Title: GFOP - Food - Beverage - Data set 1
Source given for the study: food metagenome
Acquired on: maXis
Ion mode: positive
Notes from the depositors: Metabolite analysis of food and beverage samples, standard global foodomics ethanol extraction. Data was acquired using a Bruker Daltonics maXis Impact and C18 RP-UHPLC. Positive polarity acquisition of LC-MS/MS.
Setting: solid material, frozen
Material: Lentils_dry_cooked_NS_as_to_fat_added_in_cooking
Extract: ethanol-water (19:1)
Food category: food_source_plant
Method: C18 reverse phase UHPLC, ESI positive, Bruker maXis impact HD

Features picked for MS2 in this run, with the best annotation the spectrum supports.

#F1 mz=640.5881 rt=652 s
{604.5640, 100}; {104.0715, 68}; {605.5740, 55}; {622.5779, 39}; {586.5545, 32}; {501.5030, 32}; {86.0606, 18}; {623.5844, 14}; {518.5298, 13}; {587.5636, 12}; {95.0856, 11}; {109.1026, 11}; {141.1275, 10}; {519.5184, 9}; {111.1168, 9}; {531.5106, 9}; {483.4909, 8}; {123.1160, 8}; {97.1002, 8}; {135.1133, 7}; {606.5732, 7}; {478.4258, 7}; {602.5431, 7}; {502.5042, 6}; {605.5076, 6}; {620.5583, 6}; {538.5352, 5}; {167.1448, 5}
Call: C39H78NO5+; most likely C39H77NO5 as [M+H]+. No structure assigned. Confidence 0.86.
Peaks: 86.0606: C4H8NO+; 95.0856: C7H11+; 97.1002: C7H13+; 104.0715: C4H10NO2+; 109.1026: C8H13+; 111.1168: C8H15+; 123.1160: C9H15+; 141.1275: C9H17O+; 518.5298: C35H68NO+; 519.5184: C35H67O2+; 531.5106: C36H67O2+; 538.5352: C38H68N+; 586.5545: C39H72NO2+ (loss of 3 H2O); 587.5636: C36H75O5+ (loss of C3H3N); 604.5640: C39H74NO3+ (loss of 2 H2O); 622.5779: C39H76NO4+ (loss of H2O)

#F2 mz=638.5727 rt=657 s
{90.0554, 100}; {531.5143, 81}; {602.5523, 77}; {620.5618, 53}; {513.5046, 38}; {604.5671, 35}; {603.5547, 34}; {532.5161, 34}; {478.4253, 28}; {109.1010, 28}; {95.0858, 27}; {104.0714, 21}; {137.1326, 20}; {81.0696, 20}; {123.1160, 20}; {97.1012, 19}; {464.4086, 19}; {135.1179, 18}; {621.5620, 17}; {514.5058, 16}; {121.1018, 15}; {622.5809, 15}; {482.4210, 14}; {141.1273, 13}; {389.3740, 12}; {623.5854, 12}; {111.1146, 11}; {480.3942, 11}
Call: C39H76NO5+; most likely C39H75NO5 as [M+H]+. No structure assigned. Confidence 0.83.
Peaks: 81.0696: C6H9+; 90.0554: C3H8NO2+; 95.0858: C7H11+; 97.1012: C7H13+; 104.0714: C4H10NO2+; 109.1010: C8H13+; 121.1018: C9H13+; 123.1160: C9H15+; 135.1179: C10H15+; 137.1326: C10H17+; 141.1273: C9H17O+; 464.4086: C29H54NO3+; 478.4253: C30H56NO3+; 482.4210: C29H56NO4+; 513.5046: C36H65O+; 531.5143: C36H67O2+; 602.5523: C39H72NO3+ (loss of 2 H2O); 620.5618: C39H74NO4+ (loss of H2O)

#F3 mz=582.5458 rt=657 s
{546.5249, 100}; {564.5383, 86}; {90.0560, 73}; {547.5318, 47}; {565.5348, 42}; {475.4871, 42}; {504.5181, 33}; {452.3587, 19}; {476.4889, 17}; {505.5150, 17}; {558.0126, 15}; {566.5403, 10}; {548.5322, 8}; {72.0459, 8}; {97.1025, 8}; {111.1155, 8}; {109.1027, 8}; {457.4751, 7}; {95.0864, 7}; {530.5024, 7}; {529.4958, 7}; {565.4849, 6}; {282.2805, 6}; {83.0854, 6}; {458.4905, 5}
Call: C36H72NO4+; most likely C36H71NO4 as [M+H]+. No structure assigned. Confidence 0.91.
Peaks: 83.0854: C6H11+; 90.0560: C3H8NO2+; 95.0864: C7H11+; 97.1025: C7H13+; 282.2805: C18H36NO+; 457.4751: C33H61+; 475.4871: C33H63O+; 504.5181: C34H66NO+ (loss of C2H6O3); 529.4958: C36H65O2+ (loss of 2 H2O + NH3); 546.5249: C36H68NO2+ (loss of 2 H2O); 564.5383: C36H70NO3+ (loss of H2O)

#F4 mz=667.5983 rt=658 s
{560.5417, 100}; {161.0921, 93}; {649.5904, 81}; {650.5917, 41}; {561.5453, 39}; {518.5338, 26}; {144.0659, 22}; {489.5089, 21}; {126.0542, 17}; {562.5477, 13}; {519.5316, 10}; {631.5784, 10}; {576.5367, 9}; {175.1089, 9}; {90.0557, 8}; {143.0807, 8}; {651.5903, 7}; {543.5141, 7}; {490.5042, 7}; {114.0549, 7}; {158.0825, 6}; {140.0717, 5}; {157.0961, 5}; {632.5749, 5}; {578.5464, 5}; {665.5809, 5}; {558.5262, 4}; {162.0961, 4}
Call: C40H79N2O5+; most likely C40H78N2O5 as [M+H]+. No structure assigned. Confidence 0.79.
Peaks: 90.0557: C3H8NO2+; 114.0549: C5H8NO2+; 126.0542: C6H8NO2+; 140.0717: C7H10NO2+; 143.0807: C6H11N2O2+; 144.0659: C6H10NO3+; 157.0961: C7H13N2O2+; 158.0825: C7H12NO3+; 161.0921: C6H13N2O3+; 175.1089: C7H15N2O3+; 518.5338: C35H68NO+; 558.5262: C37H68NO2+; 560.5417: C37H70NO2+; 576.5367: C37H70NO3+ (loss of C3H9NO2); 631.5784: C40H75N2O3+ (loss of 2 H2O); 649.5904: C40H77N2O4+ (loss of H2O)

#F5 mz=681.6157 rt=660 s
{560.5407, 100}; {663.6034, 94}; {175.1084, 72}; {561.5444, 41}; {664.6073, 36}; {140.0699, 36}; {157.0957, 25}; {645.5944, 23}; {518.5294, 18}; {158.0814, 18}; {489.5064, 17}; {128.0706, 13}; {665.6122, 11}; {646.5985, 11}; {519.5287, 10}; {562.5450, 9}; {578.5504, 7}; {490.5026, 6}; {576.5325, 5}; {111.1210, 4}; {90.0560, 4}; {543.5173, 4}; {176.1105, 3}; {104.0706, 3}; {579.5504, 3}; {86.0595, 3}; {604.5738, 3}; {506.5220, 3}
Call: C41H81N2O5+; most likely C41H80N2O5 as [M+H]+. No structure assigned. Confidence 0.95.
Peaks: 90.0560: C3H8NO2+; 128.0706: C6H10NO2+; 140.0699: C7H10NO2+; 158.0814: C7H12NO3+; 175.1084: C7H15N2O3+; 489.5064: C34H65O+; 490.5026: C33H64NO+; 518.5294: C35H68NO+; 519.5287: C34H67N2O+; 560.5407: C37H70NO2+; 576.5325: C37H70NO3+; 578.5504: C37H72NO3+; 645.5944: C41H77N2O3+ (loss of 2 H2O); 663.6034: C41H79N2O4+ (loss of H2O)

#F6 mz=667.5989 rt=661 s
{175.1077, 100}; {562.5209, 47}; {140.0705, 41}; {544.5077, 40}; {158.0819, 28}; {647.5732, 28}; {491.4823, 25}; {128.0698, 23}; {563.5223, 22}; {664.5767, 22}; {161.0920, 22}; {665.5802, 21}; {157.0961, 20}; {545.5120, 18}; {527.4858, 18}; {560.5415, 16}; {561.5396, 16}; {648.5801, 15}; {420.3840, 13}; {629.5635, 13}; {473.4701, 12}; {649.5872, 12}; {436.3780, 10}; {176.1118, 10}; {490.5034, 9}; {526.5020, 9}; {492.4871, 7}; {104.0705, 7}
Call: Best ion formula, uncertain: C40H79N2O5+. Confidence 0.55.
Peaks: 104.0705: C4H10NO2+; 128.0698: C6H10NO2+; 140.0705: C7H10NO2+; 157.0961: C7H13N2O2+; 158.0819: C7H12NO3+; 161.0920: C6H13N2O3+; 175.1077: C7H15N2O3+; 420.3840: C27H50NO2+; 436.3780: C27H50NO3+; 491.4823: C33H63O2+; 560.5415: C37H70NO2+; 561.5396: C36H69N2O2+; 562.5209: C36H68NO3+; 649.5872: C40H77N2O4+ (loss of H2O)

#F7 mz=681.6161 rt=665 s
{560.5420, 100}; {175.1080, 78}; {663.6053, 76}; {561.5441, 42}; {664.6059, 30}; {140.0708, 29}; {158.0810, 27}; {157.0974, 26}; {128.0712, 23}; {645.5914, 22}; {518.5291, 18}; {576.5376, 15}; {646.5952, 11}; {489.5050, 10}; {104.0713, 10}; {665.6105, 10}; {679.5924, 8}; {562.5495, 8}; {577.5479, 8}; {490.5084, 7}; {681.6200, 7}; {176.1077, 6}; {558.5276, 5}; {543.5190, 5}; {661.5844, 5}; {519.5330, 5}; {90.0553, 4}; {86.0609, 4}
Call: C41H81N2O5+; most likely C41H80N2O5 as [M+H]+. No structure assigned. Confidence 0.95.
Peaks: 86.0609: C4H8NO+; 90.0553: C3H8NO2+; 104.0713: C4H10NO2+; 128.0712: C6H10NO2+; 140.0708: C7H10NO2+; 157.0974: C7H13N2O2+; 158.0810: C7H12NO3+; 175.1080: C7H15N2O3+; 176.1077: C11H14NO+; 489.5050: C34H65O+; 518.5291: C35H68NO+; 560.5420: C37H70NO2+; 576.5376: C37H70NO3+; 577.5479: C40H69N2+; 645.5914: C41H77N2O3+ (loss of 2 H2O); 663.6053: C41H79N2O4+ (loss of H2O); 681.6200: C41H81N2O5+ precursor

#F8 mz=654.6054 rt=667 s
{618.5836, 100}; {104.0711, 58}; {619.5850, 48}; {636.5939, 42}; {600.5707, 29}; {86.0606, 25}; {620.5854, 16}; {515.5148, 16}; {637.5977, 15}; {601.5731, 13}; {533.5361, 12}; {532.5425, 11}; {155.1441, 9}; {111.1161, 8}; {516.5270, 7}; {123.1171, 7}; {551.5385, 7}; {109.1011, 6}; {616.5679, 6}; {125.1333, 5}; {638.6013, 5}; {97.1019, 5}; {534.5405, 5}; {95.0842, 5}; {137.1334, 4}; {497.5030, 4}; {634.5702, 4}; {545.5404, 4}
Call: C40H80NO5+; most likely C40H79NO5 as [M+H]+. No structure assigned. Confidence 0.98.
Peaks: 86.0606: C4H8NO+; 97.1019: C7H13+; 104.0711: C4H10NO2+; 109.1011: C8H13+; 111.1161: C8H15+; 123.1171: C9H15+; 125.1333: C9H17+; 137.1334: C10H17+; 155.1441: C10H19O+; 532.5425: C36H70NO+; 551.5385: C36H71O3+; 600.5707: C40H74NO2+ (loss of 3 H2O); 618.5836: C40H76NO3+ (loss of 2 H2O); 636.5939: C40H78NO4+ (loss of H2O)

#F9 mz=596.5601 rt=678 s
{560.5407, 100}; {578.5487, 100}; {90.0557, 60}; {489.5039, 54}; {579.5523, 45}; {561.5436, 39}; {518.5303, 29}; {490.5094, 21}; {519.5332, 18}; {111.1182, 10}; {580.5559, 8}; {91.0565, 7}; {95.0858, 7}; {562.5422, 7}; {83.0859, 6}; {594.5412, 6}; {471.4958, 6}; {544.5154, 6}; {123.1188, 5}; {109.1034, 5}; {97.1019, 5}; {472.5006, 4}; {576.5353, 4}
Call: C37H74NO4+; most likely C37H73NO4 as [M+H]+. No structure assigned. Confidence 0.99.
Peaks: 83.0859: C6H11+; 90.0557: C3H8NO2+; 95.0858: C7H11+; 97.1019: C7H13+; 111.1182: C8H15+; 471.4958: C34H63+; 489.5039: C34H65O+; 518.5303: C35H68NO+ (loss of C2H6O3); 560.5407: C37H70NO2+ (loss of 2 H2O); 578.5487: C37H72NO3+ (loss of H2O)

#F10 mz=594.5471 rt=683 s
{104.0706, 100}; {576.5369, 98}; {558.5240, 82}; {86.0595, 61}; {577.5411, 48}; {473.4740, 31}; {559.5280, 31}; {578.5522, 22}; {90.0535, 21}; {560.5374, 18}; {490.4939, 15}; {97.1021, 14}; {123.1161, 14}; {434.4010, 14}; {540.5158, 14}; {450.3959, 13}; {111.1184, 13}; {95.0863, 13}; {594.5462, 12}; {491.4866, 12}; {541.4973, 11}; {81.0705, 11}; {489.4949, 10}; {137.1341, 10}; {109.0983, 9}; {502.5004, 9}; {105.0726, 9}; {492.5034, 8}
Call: C37H72NO4+; most likely C37H71NO4 as [M+H]+. No structure assigned. Confidence 0.70.
Peaks: 81.0705: C6H9+; 86.0595: C4H8NO+; 95.0863: C7H11+; 97.1021: C7H13+; 104.0706: C4H10NO2+; 123.1161: C9H15+; 434.4010: C28H52NO2+; 450.3959: C28H52NO3+; 473.4740: C33H61O+; 491.4866: C33H63O2+; 502.5004: C34H64NO+ (loss of C3H8O3); 540.5158: C37H66NO+ (loss of 3 H2O); 541.4973: C37H65O2+ (loss of 2 H2O + NH3); 558.5240: C37H68NO2+ (loss of 2 H2O); 576.5369: C37H70NO3+ (loss of H2O); 594.5462: C37H72NO4+ precursor

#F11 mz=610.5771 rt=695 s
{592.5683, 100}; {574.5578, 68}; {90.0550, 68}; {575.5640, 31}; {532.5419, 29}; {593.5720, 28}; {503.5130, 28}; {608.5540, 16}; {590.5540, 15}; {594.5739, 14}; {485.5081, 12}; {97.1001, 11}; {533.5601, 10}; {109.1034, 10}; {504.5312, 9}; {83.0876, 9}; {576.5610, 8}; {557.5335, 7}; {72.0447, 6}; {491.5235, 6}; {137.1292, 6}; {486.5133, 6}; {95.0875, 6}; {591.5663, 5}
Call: C38H76NO4+; most likely C38H75NO4 as [M+H]+. No structure assigned. Confidence 0.93.
Peaks: 72.0447: C3H6NO+; 90.0550: C3H8NO2+; 97.1001: C7H13+; 485.5081: C35H65+; 532.5419: C36H70NO+ (loss of C2H6O3); 557.5335: C38H69O2+ (loss of 2 H2O + NH3); 574.5578: C38H72NO2+ (loss of 2 H2O); 592.5683: C38H74NO3+ (loss of H2O)

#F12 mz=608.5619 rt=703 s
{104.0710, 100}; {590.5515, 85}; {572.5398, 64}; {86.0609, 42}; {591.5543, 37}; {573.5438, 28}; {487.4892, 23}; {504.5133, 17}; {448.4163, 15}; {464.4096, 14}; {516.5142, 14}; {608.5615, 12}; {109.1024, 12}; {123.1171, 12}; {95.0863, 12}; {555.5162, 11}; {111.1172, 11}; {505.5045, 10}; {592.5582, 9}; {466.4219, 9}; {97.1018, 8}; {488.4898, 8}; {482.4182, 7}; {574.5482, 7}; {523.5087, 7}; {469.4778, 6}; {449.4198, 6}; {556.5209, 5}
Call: The ion is C38H74NO4+. Confidence 0.99.
Peaks: 86.0609: C4H8NO+; 95.0863: C7H11+; 97.1018: C7H13+; 104.0710: C4H10NO2+; 109.1024: C8H13+; 111.1172: C8H15+; 123.1171: C9H15+; 448.4163: C29H54NO2+; 464.4096: C29H54NO3+; 482.4182: C29H56NO4+; 487.4892: C34H63O+; 504.5133: C34H66NO+; 516.5142: C35H66NO+ (loss of C3H8O3); 523.5087: C34H67O3+ (loss of C4H7NO); 555.5162: C38H67O2+ (loss of 2 H2O + NH3); 572.5398: C38H70NO2+ (loss of 2 H2O); 590.5515: C38H72NO3+ (loss of H2O); 608.5615: C38H74NO4+ precursor

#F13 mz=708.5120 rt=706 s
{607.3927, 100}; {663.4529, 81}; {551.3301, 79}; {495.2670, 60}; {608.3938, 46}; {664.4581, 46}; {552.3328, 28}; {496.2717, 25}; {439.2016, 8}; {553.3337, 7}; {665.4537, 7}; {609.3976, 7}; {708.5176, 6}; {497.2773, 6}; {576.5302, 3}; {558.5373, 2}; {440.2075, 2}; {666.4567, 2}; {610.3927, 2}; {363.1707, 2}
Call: No confident match or formula.

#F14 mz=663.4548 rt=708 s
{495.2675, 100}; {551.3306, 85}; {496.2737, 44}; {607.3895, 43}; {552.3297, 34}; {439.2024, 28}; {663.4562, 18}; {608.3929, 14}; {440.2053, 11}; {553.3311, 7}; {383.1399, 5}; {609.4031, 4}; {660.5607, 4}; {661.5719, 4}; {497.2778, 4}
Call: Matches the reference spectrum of Tris(2,4-di-tert-butylphenyl)phosphate. Formula C42H63O4P, ion [M+H]+, structure CC(C)(C)c1ccc(OP(=O)(Oc2ccc(C(C)(C)C)cc2C(C)(C)C)Oc2ccc(C(C)(C)C)cc2C(C)(C)C)c(C(C)(C)C)c1. Possibly an in-source product of F13.
Peaks: 383.1399: C22H24O4P+; 439.2024: C26H32O4P+; 495.2675: C30H40O4P+; 551.3306: C34H48O4P+; 607.3895: C38H56O4P+ (loss of C4H8); 609.4031: C38H58O4P+ (loss of C4H6); 663.4562: C42H64O4P+ precursor

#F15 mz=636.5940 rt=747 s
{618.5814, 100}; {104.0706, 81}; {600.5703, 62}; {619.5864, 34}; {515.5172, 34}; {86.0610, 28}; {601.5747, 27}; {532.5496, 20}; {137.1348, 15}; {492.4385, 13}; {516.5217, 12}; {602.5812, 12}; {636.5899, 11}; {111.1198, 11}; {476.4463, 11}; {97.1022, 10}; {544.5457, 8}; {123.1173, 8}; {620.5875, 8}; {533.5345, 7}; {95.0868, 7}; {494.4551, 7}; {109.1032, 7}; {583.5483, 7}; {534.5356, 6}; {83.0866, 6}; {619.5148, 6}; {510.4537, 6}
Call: The ion is C40H78NO4+. Confidence 0.99.
Peaks: 83.0866: C6H11+; 86.0610: C4H8NO+; 95.0868: C7H11+; 97.1022: C7H13+; 104.0706: C4H10NO2+; 123.1173: C9H15+; 476.4463: C31H58NO2+; 492.4385: C31H58NO3+; 494.4551: C31H60NO3+; 510.4537: C31H60NO4+; 515.5172: C36H67O+; 532.5496: C36H70NO+; 544.5457: C37H70NO+ (loss of C3H8O3); 583.5483: C40H71O2+ (loss of 2 H2O + NH3); 600.5703: C40H74NO2+ (loss of 2 H2O); 618.5814: C40H76NO3+ (loss of H2O); 636.5899: C40H78NO4+ precursor

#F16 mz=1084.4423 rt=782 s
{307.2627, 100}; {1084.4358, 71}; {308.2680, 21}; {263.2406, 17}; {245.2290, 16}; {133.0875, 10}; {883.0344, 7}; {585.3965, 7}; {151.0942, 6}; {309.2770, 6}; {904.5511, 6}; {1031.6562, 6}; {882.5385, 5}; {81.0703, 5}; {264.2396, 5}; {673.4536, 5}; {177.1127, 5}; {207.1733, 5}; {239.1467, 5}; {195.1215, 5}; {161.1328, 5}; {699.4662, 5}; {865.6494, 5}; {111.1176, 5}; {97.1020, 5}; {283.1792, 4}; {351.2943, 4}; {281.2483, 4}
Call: Not annotated.

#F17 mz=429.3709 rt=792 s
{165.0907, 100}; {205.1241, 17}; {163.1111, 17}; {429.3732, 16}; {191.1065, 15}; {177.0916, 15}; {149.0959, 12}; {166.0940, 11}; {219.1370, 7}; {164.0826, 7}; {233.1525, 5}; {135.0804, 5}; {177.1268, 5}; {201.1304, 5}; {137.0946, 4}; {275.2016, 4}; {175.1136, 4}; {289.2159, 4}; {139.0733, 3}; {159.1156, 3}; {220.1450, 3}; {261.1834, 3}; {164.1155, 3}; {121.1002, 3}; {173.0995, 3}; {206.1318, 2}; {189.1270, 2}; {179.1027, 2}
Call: The ion is C29H49O2+. Confidence 0.99.
Ranked candidates: Cc1c(C)c2c(c(C)c1O)C=CC(C)(CCCC(C)CCCC(C)CCCC(C)C)O2 as [M+H]+ (0.12); Tocopherylquinone, CC1=C(C)C(=O)C(CCC(C)(O)CCCC(C)CCCC(C)CCCC(C)C)=C(C)C1=O as [M+H-H2O]+ (0.09); Cc1c(C)c2c(c(C)c1O)CCC(C)(CCCC(C)CCCC(C)CCCC(C)(C)O)O2 as [M+H-H2O]+ (0.04); 13-hydroxy-alpha-tocopherol, Cc1c(C)c2c(c(C)c1O)CCC(C)(CCCC(C)CCCC(C)CCCC(C)CO)O2 as [M+H-H2O]+ (0.03); none of these (0.72)
Peaks: 135.0804: C9H11O+; 149.0959: C10H13O+; 163.1111: C11H15O+; 165.0907: C10H13O2+; 177.0916: C11H13O2+; 177.1268: C12H17O+; 191.1065: C12H15O2+; 205.1241: C13H17O2+; 219.1370: C14H19O2+; 233.1525: C15H21O2+; 275.2016: C18H27O2+; 429.3732: C29H49O2+ precursor
